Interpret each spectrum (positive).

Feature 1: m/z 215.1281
81.071 5 C6H9+
83.050 2 C5H7O+
83.086 2
91.055 20 C7H7+
93.071 5 C7H9+
95.050 3 C6H7O+
105.070 11 C8H9+
107.086 12 C8H11+
109.102 23 C8H13+
117.070 2
119.086 4
123.117 5 C9H15+ loss of C2H4O4
133.102 100 C10H13+ loss of CH6O4
143.086 6
151.112 57 C10H15O+ loss of CH2O2 + H2O
161.096 20
169.123 3
179.107 10
197.117 7
215.128 98 precursor
-> C11H18O4, [M+H]+: 2-Undecenedioic acid or an isomer (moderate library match). O=C(O)C=CCCCCCCCC(=O)O Shorthand FA 11:2;O2. Belongs to Lipids and lipid-like molecules > Fatty Acyls. Elutes at 263 s.

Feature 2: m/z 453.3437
83.086 2 C6H11+
100.113 25 C6H14N+
128.071 3 C6H10NO2+
139.087 3 C7H11N2O+
140.071 1 C7H10NO2+
178.950 2
182.154 7 C11H20NO+
209.165 25 C12H21N2O+
210.149 25 C12H20NO2+
226.192 10 C12H24N3O+
228.160 3 C12H22NO3+
326.281 3 C18H36N3O2+
333.999 1
336.228 7 C18H30N3O3+
417.322 3
435.242 2
435.334 28 C24H43N4O3+ loss of H2O
453.344 100 precursor
-> The ion is C24H45N4O4+. Class: Lactams. Elutes at 263 s.

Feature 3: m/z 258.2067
84.081 3
100.076 2
100.113 5 C6H14N+
101.060 4
112.076 11 C6H10NO+
182.154 10 C11H20NO+ loss of C3H8O2
200.165 100 C11H22NO2+ loss of C3H6O
258.207 11 precursor
-> Ion C14H28NO3+, likely [M+H]+ of C14H27NO3; structure open. Class: Fatty Acyls. Elutes at 264 s.

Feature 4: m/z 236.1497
84.960 3
109.102 30 C8H13+
119.086 3
137.097 3
155.107 47 C9H15O2+ loss of CH7NO3
173.118 100 C9H17O3+ loss of CH5NO2
201.113 12 C10H17O4+ loss of H2O + NH3
212.947 3
219.123 2
-> The ion is C10H22NO5+. Elutes at 265 s.

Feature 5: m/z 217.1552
79.055 4 C6H7+
80.949 2
81.070 3 C6H9+
82.066 2 C5H8N+
83.050 4 C5H7O+
83.086 2 C6H11+
85.040 54 C3H5N2O+
87.056 24 C3H7N2O+
95.086 2 C7H11+
97.102 4 C7H13+
99.081 19 C6H11O+
100.113 2
103.051 6 C3H7N2O2+
107.086 10 C8H11+
112.039 1
114.128 29 C7H16N+
117.066 6
124.113 7 C8H14N+ loss of C2H7NO3
125.096 14 C8H13O+ loss of C2H8N2O2
129.128 3
135.153 1
139.112 3 C9H15O+ loss of CH6N2O2
142.123 60 C8H16NO+ loss of C2H5NO2
156.138 3 C9H18NO+ loss of CH3NO2
157.123 25 C9H17O2+ loss of CH4N2O
168.102 7 C9H14NO2+ loss of CH7NO
185.129 7 C9H17N2O2+ loss of CH4O
217.155 100 precursor
-> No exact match. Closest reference: prima-1, O=C1C2CCN(CC2)C1(CO)CO ([M+NH4]+ 203.1390), shifted by +14.0157 (+CH2). Likely C10H17NO3, observed as [M+NH4]+. Treat the relationship as a lead only. Elutes at 265 s.

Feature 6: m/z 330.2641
79.055 1
79.911 1
81.071 2 C6H9+
86.097 3 C5H12N+
90.977 4
93.070 1
95.086 1
107.086 1 C8H11+
109.102 1
116.071 1
121.102 1
133.032 1
133.101 3 C10H13+
138.128 1
149.133 3 C11H17+
151.111 1 C10H15O+
156.138 1 C9H18NO+
167.143 1 C11H19O+
173.133 1
182.155 1
184.132 1
191.143 1
209.153 1
210.151 1
220.934 2
227.165 3 C13H23O3+
250.216 1
268.228 4 C16H30NO2+ loss of C2H6O2
272.059 1
276.231 1
294.243 25 C18H32NO2+ loss of 2 H2O
312.254 16 C18H34NO3+ loss of H2O
330.264 100 precursor
-> Ion C18H36NO4+, likely [M+H]+ of C18H35NO4; structure open. Elutes at 266 s.

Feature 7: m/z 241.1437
79.055 13 C6H7+
81.071 27 C6H9+
83.050 8 C5H7O+
91.055 11 C7H7+
93.070 14 C7H9+
95.050 6 C6H7O+
95.086 13 C7H11+
97.065 20 C6H9O+
107.050 22 C7H7O+
107.086 10 C8H11+
109.065 9 C7H9O+
111.044 25 C6H7O2+
111.081 7 C7H11O+
113.060 7 C6H9O2+
117.071 9 C9H9+
121.065 56 C8H9O+
121.101 6 C9H13+
125.060 9 C7H9O2+
131.086 9 C10H11+
133.102 7 C10H13+
135.117 15 C10H15+
141.070 7 C11H9+
143.085 9 C11H11+ loss of C2H10O4
145.101 28 C11H13+ loss of C2H8O4
149.133 12 C11H17+ loss of C2H4O4
153.128 20 C10H17O+ loss of C3H4O3
159.117 41 C12H15+ loss of CH6O4
163.113 9 C11H15O+ loss of C2H6O3
167.143 20 C11H19O+ loss of C2H2O3
169.101 26 C13H13+ loss of H8O4
177.128 49 C12H17O+ loss of CH2O2 + H2O
187.112 50 C13H15O+ loss of 3 H2O
195.138 23 C12H19O2+ loss of CH2O2
205.123 100 C13H17O2+ loss of 2 H2O
223.133 40 C13H19O3+ loss of H2O
241.144 67 precursor
-> Ion C13H21O4+, likely [M+H]+ of C13H20O4; structure open. Elutes at 270 s.

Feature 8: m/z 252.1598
149.084 3
206.154 54 C13H20NO+ loss of CH2O2
234.149 45 C14H20NO2+ loss of H2O
252.160 100 precursor
-> Ion C14H22NO3+, likely [M+H]+ of C14H21NO3; structure open. Elutes at 272 s.
Possible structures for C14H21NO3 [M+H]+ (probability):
- CC(C)CC(NCCc1ccc(O)cc1)C(=O)O 0.10
- 8-(5-hydroxy-6-methyl-2-pyridinyl)octanoic acid, Cc1nc(CCCCCCCC(=O)O)ccc1O 0.06
- 2-[(2-hydroxy-2-phenylethyl)amino]-4-methylpentanoic acid, CC(C)CC(NCC(O)c1ccccc1)C(=O)O 0.05
- none of these 0.79

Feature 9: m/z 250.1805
83.050 2 C5H7O+
101.060 13 C5H9O2+
150.128 45 C10H16N+
208.943 1
226.954 1
250.180 100 precursor
-> The ion is C15H24NO2+. Elutes at 273 s.

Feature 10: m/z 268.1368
85.029 2
87.027 12 C4H7S+
90.977 6
133.032 100 C5H9O2S+
136.112 17 C9H14N+
268.137 45 precursor
-> Ion C14H22NO2S+, likely [M+H]+ of C14H21NO2S; structure open. Class: Carboxylic acids and derivatives. Elutes at 277 s.
Possible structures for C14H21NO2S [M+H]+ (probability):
- 4-methylsulfanyl-2-(3-phenylpropylamino)butanoic acid, CSCCC(NCCCc1ccccc1)C(=O)O 0.35
- none of these 0.65

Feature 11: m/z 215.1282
79.055 3 C6H7+
81.071 8 C6H9+
83.050 3 C5H7O+
85.065 3 C5H9O+
91.055 21 C7H7+
93.071 6 C7H9+
95.050 3 C6H7O+
105.070 13 C8H9+
107.086 17 C8H11+
109.065 2 C7H9O+
109.102 32 C8H13+
113.060 3 C6H9O2+
117.070 2
119.086 4
123.117 6 C9H15+ loss of C2H4O4
133.101 100 C10H13+ loss of CH6O4
137.096 2
143.086 6
151.112 65 C10H15O+ loss of CH2O2 + H2O
161.096 18
169.122 7
179.107 18
197.118 6
215.128 44 precursor
-> C11H18O4, [M+H]+: 2-Undecenedioic acid or an isomer (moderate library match). C(CCC=CC(=O)O)CCCCC(=O)O Lipid shorthand: FA 11:2;O2. (Lipids and lipid-like molecules / Fatty Acyls). Elutes at 284 s.

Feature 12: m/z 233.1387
81.071 6 C6H9+
83.050 3 C5H7O+
85.066 2 C5H9O+
91.055 18 C7H7+
93.071 6 C7H9+
95.050 2 C6H7O+
105.070 10 C8H9+
107.086 14 C8H11+
109.102 28 C8H13+
113.060 3 C6H9O2+
117.070 2
119.086 3 C9H11+
123.117 5 C9H15+
133.101 100 C10H13+
143.086 3
151.112 68 C10H15O+ loss of CH6O4
161.096 18 C11H13O+ loss of H8O4
169.123 12 C10H17O2+ loss of CH2O2 + H2O
179.107 30 C11H15O2+ loss of 3 H2O
197.118 10 C11H17O3+ loss of 2 H2O
215.089 2
215.128 44 C11H19O4+ loss of H2O
-> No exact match. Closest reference: Hydroxysebacic acid, O=C(O)CCCCCCC(O)CC(=O)O ([M+H]+ 219.1227), shifted by +14.0157 (+CH2). That gives C11H20O5 ([M+H]+). Suggests one more CH2 (methylated form or homolog). The formula is firmer than the structure. Elutes at 284 s.

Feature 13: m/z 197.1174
79.055 6 C6H7+
81.071 18 C6H9+
83.050 5 C5H7O+
83.086 4 C6H11+
85.065 4
91.055 36 C7H7+
93.071 12 C7H9+
95.050 5 C6H7O+
95.086 3
97.065 2
105.070 29 C8H9+ loss of C3H8O3
107.086 25 C8H11+ loss of C3H6O3
109.065 3
109.102 45 C8H13+ loss of C3H4O3
113.060 2
117.070 5 C9H9+ loss of C2H8O3
119.086 8 C9H11+ loss of C2H6O3
123.117 7 C9H15+ loss of C2H2O3
127.076 2
131.086 2
133.101 100 C10H13+ loss of CH2O2 + H2O
136.047 4
137.096 3
143.086 7 C11H11+ loss of 3 H2O
145.052 8
151.112 40 C10H15O+ loss of CH2O2
154.057 3
161.096 20 C11H13O+ loss of 2 H2O
179.107 15 C11H15O2+ loss of H2O
197.118 3 precursor
-> The ion is C11H17O3+. Elutes at 285 s.

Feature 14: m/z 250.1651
81.071 3
85.066 2
91.055 7 C7H7+
93.070 3
105.070 3
107.086 7 C8H11+
109.102 13 C8H13+
113.060 2
123.117 3
127.075 2
133.101 58 C10H13+
143.086 2
151.112 51 C10H15O+ loss of CH9NO4
161.096 10 C11H13O+ loss of H11NO4
169.123 17 C10H17O2+ loss of CH7NO3
179.107 27 C11H15O2+ loss of H9NO3
197.117 30 C11H17O3+ loss of 2 H2O + NH3
208.945 2
215.128 100 C11H19O4+ loss of H2O + NH3
226.955 2
233.138 2
-> Ion C11H24NO5+, likely [M+NH4]+ of C11H20O5; structure open. Elutes at 285 s.
Possible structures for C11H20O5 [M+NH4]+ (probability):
- 3-hydroxyundecanedioic acid, O=C(O)CCCCCCCC(O)CC(=O)O 0.15
- none of these 0.85

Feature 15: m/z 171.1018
79.055 20 C6H7+ loss of C3H8O3
81.071 18 C6H9+ loss of C3H6O3
83.050 6 C5H7O+ loss of C4H8O2
83.086 59 C6H11+ loss of C3H4O3
88.953 21
93.071 7 C7H9+ loss of C2H6O3
97.102 100 C7H13+ loss of C2H2O3
100.113 21
101.097 3
106.964 4
107.086 23 C8H11+ loss of CH2O2 + H2O
111.081 5 C7H11O+ loss of C2H4O2
125.096 27 C8H13O+ loss of CH2O2
135.081 4
142.147 6
-> The ion is C9H15O3+. Elutes at 290 s.

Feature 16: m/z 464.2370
86.097 1 C5H12N+
108.079 1
137.021 1
138.053 6 C5H9NNaO2+
140.069 2 C5H11NNaO2+
150.053 1
154.084 1
155.032 1
207.147 1 C10H20N2NaO+
224.896 1
237.121 1 C10H18N2NaO3+
238.197 1
249.121 2 C11H18N2NaO3+
250.105 4
253.152 9 C11H22N2NaO3+
254.070 1
268.115 13
321.179 10 C15H26N2NaO4+
349.174 3 C16H26N2NaO5+
350.205 14 C16H29N3NaO4+
359.129 4
367.184 22 C16H28N2NaO6+ loss of C5H7NO
377.140 1
427.794 1
446.259 1
462.416 1
464.237 100 precursor
-> Ion C21H35N3NaO7+, likely [M+Na]+ of C21H35N3O7; structure open. Class: Carboxylic acids and derivatives. Elutes at 291 s.
Possible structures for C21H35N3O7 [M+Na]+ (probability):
- CC(C)CC(NC(=O)CCCC(=O)O)C(=O)NC(C(=O)N1CCCC1C(=O)O)C(C)C (in silico) 0.17
- COC(=O)CCC(=O)NC(CC(C)C)C(=O)NC(C(=O)N1CCCC1C(=O)O)C(C)C 0.04
- CCC(C)C(NC(=O)CCCC(=O)O)C(=O)NC(C(=O)N1CCCC1C(=O)O)C(C)C (in silico) 0.03
- none of these 0.76

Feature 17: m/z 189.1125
79.055 8 C6H7+
81.071 7 C6H9+
83.050 3 C5H7O+
83.086 29 C6H11+
93.070 4 C7H9+ loss of C2H8O4
97.102 100 C7H13+ loss of C2H4O4
107.086 24 C8H11+ loss of CH6O4
111.081 2 C7H11O+ loss of C2H6O3
125.096 99 C8H13O+ loss of CH2O2 + H2O
135.081 8 C9H11O+ loss of 3 H2O
143.107 5 C8H15O2+ loss of CH2O2
153.091 6 C9H13O2+ loss of 2 H2O
171.102 7 C9H15O3+ loss of H2O
189.112 40 precursor
-> [M+H]+, C9H16O4, O=C(O)CCCCCCCC(=O)O, Azelaic acid [level 2]. Class: Lipids and lipid-like molecules > Fatty Acyls. Elutes at 291 s.

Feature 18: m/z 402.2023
112.076 60 C6H10NO+
116.071 20 C5H10NO2+
140.071 100 C7H10NO2+
259.144 9 C15H19N2O2+
287.140 8 C16H19N2O3+
-> Ion C21H28N3O5+, likely [M+H]+ of C21H27N3O5; structure open. Class: Polypeptides. Elutes at 292 s.
Possible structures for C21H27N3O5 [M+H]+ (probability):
- CC(=O)N1CCCC1C(=O)NC(Cc1ccccc1)C(=O)N1CCCC1C(=O)O (in silico) 0.20
- none of these 0.80

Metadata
Sample origin: Mus musculus
Acquired on: Q Exactive
Health: healthy
Extract: methanol-water (4:1)
Material: feces
Method: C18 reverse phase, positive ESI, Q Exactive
Treatment: iron-enriched diet (0.6% Fe)
Time: day 75
Dataset: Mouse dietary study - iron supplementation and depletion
Tags: Dietary study, iron, metals
Accession: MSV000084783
